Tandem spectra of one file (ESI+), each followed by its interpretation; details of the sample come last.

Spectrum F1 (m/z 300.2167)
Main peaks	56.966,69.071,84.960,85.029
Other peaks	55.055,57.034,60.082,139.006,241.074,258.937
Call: Composition C16H30NO4+; not identified further. Class: Fatty Acyls. (p = 0.99). RT = 505 s.
Peaks: 55.055 C4H7+; 57.034 C3H5O+; 60.082 C3H10N+; 69.071 C5H9+; 85.029 C4H5O2+

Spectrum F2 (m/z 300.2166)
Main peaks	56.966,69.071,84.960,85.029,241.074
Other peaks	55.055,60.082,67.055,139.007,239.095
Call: Composition C16H30NO4+; not identified further. (p = 0.99). RT = 508 s.
Peaks: 55.055 C4H7+; 60.082 C3H10N+; 67.055 C5H7+; 69.071 C5H9+; 85.029 C4H5O2+

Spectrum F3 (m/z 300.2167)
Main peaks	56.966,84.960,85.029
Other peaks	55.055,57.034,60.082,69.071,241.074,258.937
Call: Composition C16H30NO4+; not identified further. Class: Fatty Acyls. (p = 0.99). RT = 510 s.
Peaks: 55.055 C4H7+; 57.034 C3H5O+; 60.082 C3H10N+; 69.071 C5H9+; 85.029 C4H5O2+

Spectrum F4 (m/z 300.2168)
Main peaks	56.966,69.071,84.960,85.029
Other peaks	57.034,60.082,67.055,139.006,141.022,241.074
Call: Composition C16H30NO4+; not identified further. (p = 0.99). RT = 512 s.
Peaks: 57.034 C3H5O+; 60.082 C3H10N+; 67.055 C5H7+; 69.071 C5H9+; 85.029 C4H5O2+

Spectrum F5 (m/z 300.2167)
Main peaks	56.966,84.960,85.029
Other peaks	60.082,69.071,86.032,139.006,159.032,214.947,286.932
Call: Composition C16H30NO4+; not identified further. (p = 0.99). RT = 515 s.
Peaks: 60.082 C3H10N+; 69.071 C5H9+; 85.029 C4H5O2+

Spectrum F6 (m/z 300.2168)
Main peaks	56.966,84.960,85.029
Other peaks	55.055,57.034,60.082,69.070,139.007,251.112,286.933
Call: Composition C16H30NO4+; not identified further. (p = 0.99). RT = 520 s.
Peaks: 55.055 C4H7+; 57.034 C3H5O+; 60.082 C3H10N+; 69.070 C5H9+; 85.029 C4H5O2+

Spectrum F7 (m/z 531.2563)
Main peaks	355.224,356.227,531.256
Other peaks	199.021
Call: Likely formula C27H40O9 ([M+Na]+, ion C27H40NaO9+). (p = 0.99). RT = 624 s.
Peaks: 199.021 C6H8NaO6+; 355.224 C21H32NaO3+ (C6H8O6 lost); 531.256 C27H40NaO9+ precursor
Ranked candidates for C27H40O9 [M+Na]+: CC12CCC(O)CC1=CCC1C2CCC2(C)C(C(=O)COC3OC(C(=O)O)C(O)C(O)C3O)CCC12 0.11; not listed 0.89

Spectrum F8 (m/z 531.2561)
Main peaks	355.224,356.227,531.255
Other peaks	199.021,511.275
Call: Likely formula C27H40O9 ([M+Na]+, ion C27H40NaO9+). (p = 0.99). RT = 626 s.
Peaks: 199.021 C6H8NaO6+; 355.224 C21H32NaO3+ (C6H8O6 lost); 531.255 C27H40NaO9+ precursor
Ranked candidates for C27H40O9 [M+Na]+: CC12CCC(O)CC1=CCC1C2CCC2(C)C(C(=O)COC3OC(C(=O)O)C(O)C(O)C3O)CCC12 0.11; not listed 0.89

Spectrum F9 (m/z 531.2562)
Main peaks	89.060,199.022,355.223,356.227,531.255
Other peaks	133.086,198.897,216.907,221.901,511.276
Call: Likely formula C27H40O9 ([M+Na]+, ion C27H40NaO9+). (p = 0.97). RT = 631 s.
Peaks: 89.060 C4H9O2+; 133.086 C6H13O3+; 199.022 C6H8NaO6+; 355.223 C21H32NaO3+ (C6H8O6 lost); 531.255 C27H40NaO9+ precursor
Ranked candidates for C27H40O9 [M+Na]+: CC12CCC(O)CC1=CCC1C2CCC2(C)C(C(=O)COC3OC(C(=O)O)C(O)C(O)C3O)CCC12 0.10; not listed 0.90

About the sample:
This injection: run type: pooled QC; method: reversed-phase C18 LC, Q Exactive, data-dependent MS/MS
Title: MetaboLights MTBLS946 - GNPS Urinary metabolomics reveals kynurenine pathway perturbation in newborns with transposition of great arteries after surgical repair.
Repository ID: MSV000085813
